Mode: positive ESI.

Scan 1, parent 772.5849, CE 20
major: 184.073 [C5H15NO4P+], 772.589 [precursor] | minor: 575.496, 262.719, 185.074
Call: Ion formula C43H83NO8P+; adduct and structure open. Retention 4.4 min.

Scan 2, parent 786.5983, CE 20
major: 184.073 [C5H15NO4P+], 184.062, 786.591 | minor: 509.910, 185.077
Call: Level 3: PC 36:2 | C44H84NO8P | [M+H]+. Only the total of carbons and double bonds is known. Retention 4.6 min.

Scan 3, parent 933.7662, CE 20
major: 599.483 [C42H63O2+], 875.714 [C57H95O6+ (loss of C2H6N2)], 760.068
Call: Ion formula C59H101N2O6+; adduct and structure open. This ion alone may not settle the call. Retention 7.5 min.

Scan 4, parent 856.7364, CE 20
major: 559.473 [C36H63O4+], 599.507 [C39H67O4+], 856.744 [precursor], 597.490 [C39H65O4+], 599.484, 561.478, 562.486 [C35H64NO4+], 561.500, 840.721 [C54H96O6+•], 560.474, 319.254, 598.493 [C39H66O4+•], 597.469, 337.279, 600.503 [C38H66NO4+], 261.227, 263.234, 137.129 | minor: 601.509, 839.686, 109.096, 147.127
Call: Ion formula C54H98NO6+; adduct and structure open. Retention 7.8 min.

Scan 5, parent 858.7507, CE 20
major: 561.485 [C36H65O4+], 599.499, 561.457, 562.482 [C35H64NO4+], 575.503 [C37H67O4+], 585.476 [C37H63NO4+•], 600.505, 841.712, 858.744 | minor: 562.504 [C32H68NO6+], 601.502, 576.507, 575.471 [C36H63O5+], 842.727 [C53H96NO6+ (loss of CH4)], 563.501 [C36H67O4+], 560.464 [C35H62NO4+], 261.224, 586.497, 585.506 [C35H69O6+], 337.276, 263.232, 123.120
Call: Ion formula C54H100NO6+; adduct and structure open. Retention 8.0 min.

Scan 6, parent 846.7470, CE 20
major: 575.501 [C37H67O4+], 573.481, 549.488 [C35H65O4+], 574.488, 576.508 [C37H68O4+•], 846.744, 550.487 [C34H64NO4+] | minor: 576.484, 313.275 [C19H37O3+], 829.712, 239.241, 109.103, 121.106, 577.519 [C37H69O4+], 123.122, 237.221 [C16H29O+], 577.482, 245.222, 135.117, 263.237, 137.134, 547.484
Call: Likely formula C53H96O6 ([M+NH4]+, ion C53H100NO6+). Retention 8.1 min.

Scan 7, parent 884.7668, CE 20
major: 589.516 [C38H69O4+], 587.506 [C38H67O4+], 597.479 [C38H63NO4+•], 884.770 [precursor], 590.526 [C38H70O4+•], 588.509, 867.745 [C56H99O6+ (loss of NH3)], 599.500 [C39H67O4+], 598.482, 602.502 | minor: 261.223, 598.508 [C35H68NO6+], 868.746 [C56H100O6+•], 121.102 [C9H13+], 317.235 [C20H31NO2+•], 591.512, 263.228, 590.494, 135.120, 600.501, 123.118, 327.299
Call: Ion formula C56H102NO6+; adduct and structure open. Retention 8.2 min.

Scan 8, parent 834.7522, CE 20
major: 561.490 [C36H65O4+], 537.483, 575.502 [C37H67O4+], 575.484, 561.459, 538.490, 834.751 [precursor], 576.494 | minor: 562.495, 576.525, 263.234, 539.506 [C34H67O4+], 225.228, 135.118, 577.493, 562.462, 137.091, 539.485, 123.113, 137.081 [C5H13O4+], 313.260, 575.437
Call: Level 3: TG 49:2 | C52H96O6 | [M+NH4]+. Retention 8.3 min.

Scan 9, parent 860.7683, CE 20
major: 587.503 [C38H67O4+], 575.500 [C37H67O4+], 563.502 [C36H67O4+], 845.744 [C53H99NO6+•], 564.507, 860.759, 587.525 [C35H71O6+], 561.479 [C35H63NO4+•], 588.494, 563.476 | minor: 577.517 [C37H69O4+], 601.516 [C39H69O4+], 576.524 [C33H70NO6+], 576.503, 587.460, 602.534 [C35H72NO6+], 264.233 [C17H30NO+], 589.520 [C38H69O4+], 263.227, 590.469, 844.423, 844.720
Call: Ion formula C54H102NO6+; adduct and structure open. Class: Glycerolipids. Retention 8.3 min.

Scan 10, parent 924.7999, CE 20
major: 627.537 [C41H71O4+], 924.795 [precursor], 628.534 [C40H70NO4+], 599.502 [C39H67O4+], 600.501 [C38H66NO4+], 907.779 [C59H103O6+ (loss of NH3)], 597.482, 629.546 [C41H73O4+], 908.769 [C58H102NO6+ (loss of CH4)] | minor: 627.500 [C40H67O5+], 641.544, 135.115, 571.489 [C34H67O6+], 630.549, 907.741, 163.151, 625.511, 598.504 [C35H68NO6+], 907.813, 109.101 [C8H13+], 889.728, 601.510
Call: Ion formula C59H106NO6+; adduct and structure open. Retention 8.4 min.

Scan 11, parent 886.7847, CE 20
major: 589.518 [C38H69O4+], 599.502 [C39H67O4+], 590.525 [C38H70O4+•], 886.786 [precursor], 600.490 | minor: 869.758 [C56H101O6+ (loss of NH3)], 600.513 [C39H68O4+•], 591.532 [C38H71O4+], 263.239, 327.290 [C20H39O3+], 601.513, 109.104, 587.514, 591.552, 188.157, 337.299
Call: Level 3: TG 53:4 | C56H100O6 | [M+NH4]+. Retention 8.4 min.

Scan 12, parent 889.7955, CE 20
major: 600.513 [C39H68O4+•], 591.520 [C37H69NO4+•], 601.505 [C38H67NO4+•], 887.800, 871.759 [C55H101NO6+•], 600.458, 602.505 [C37H66N2O4+•], 715.613 [C45H81NO5+•], 589.504 [C37H67NO4+•], 590.510, 889.805, 887.755, 590.530 [C38H70O4+•], 161.137, 587.870, 337.283 [C20H37N2O2+], 137.138 | minor: 872.768 [C55H102NO6+ (loss of NH3)], 576.525, 138.132, 510.443, 327.286
Call: Ion formula C55H105N2O6+; adduct and structure open. This ion alone may not settle the call. Retention 8.5 min.

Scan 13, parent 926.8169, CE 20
major: 629.548 [C41H73O4+], 599.504 [C39H67O4+], 926.818 [precursor], 630.547 [C40H72NO4+], 629.571 [C38H77O6+], 629.520, 600.514 [C39H68O4+•], 601.521 [C39H69O4+], 910.798 [C59H106O6+•], 627.533 [C41H71O4+], 630.575 | minor: 263.237 [C18H31O+], 631.562 [C41H75O4+], 123.110, 910.764, 600.488, 627.552 [C38H75O6+], 602.545, 911.803, 632.547, 121.104, 909.787 [C59H105O6+ (loss of NH3)]
Call: Ion formula C59H108NO6+; adduct and structure open. Class: Glycerolipids. Retention 8.7 min.

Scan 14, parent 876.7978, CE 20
major: 603.531 [C39H71O4+], 575.508 [C37H67O4+], 579.532 [C37H71O4+], 576.507 [C37H68O4+•], 604.534, 876.791, 577.514, 580.534 | minor: 263.232, 605.548 [C39H73O4+], 578.517, 603.458, 589.521 [C38H69O4+], 341.307, 239.231, 577.545, 109.096
Call: Ion formula C55H106NO6+; adduct and structure open. Class: Glycerolipids. Retention 8.9 min.

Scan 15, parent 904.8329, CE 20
major: 575.502 [C37H67O4+], 631.559, 607.572, 576.499 [C36H66NO4+], 904.834 [precursor], 632.569 [C41H76O4+•], 607.552, 608.571, 631.586 [C38H79O6+], 575.534 | minor: 576.528, 609.567, 109.105, 577.501, 239.219, 633.577, 603.540, 135.125, 245.235, 111.119, 604.531 [C38H70NO4+], 263.234
Call: Ion formula C57H110NO6+; adduct and structure open. Retention 9.4 min.

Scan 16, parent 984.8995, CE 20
major: 687.625 [C45H83O4+], 599.503 [C39H67O4+], 688.643 [C41H86NO6+], 689.626, 984.892 [precursor], 600.513 [C39H68O4+•] | minor: 968.860 [C62H114NO6+ (loss of CH4)], 967.836, 689.153, 263.243, 967.877, 601.510, 263.220 [C14H31O4+], 543.477, 334.369
Call: Ion formula C63H118NO6+; adduct and structure open. Retention 10.1 min.

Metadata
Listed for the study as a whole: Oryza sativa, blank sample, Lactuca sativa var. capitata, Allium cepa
Instrument: Waters Xevo G2 Q-Tof
Sample metadata: organism: Allium sativum; tissue: rhizome
Study: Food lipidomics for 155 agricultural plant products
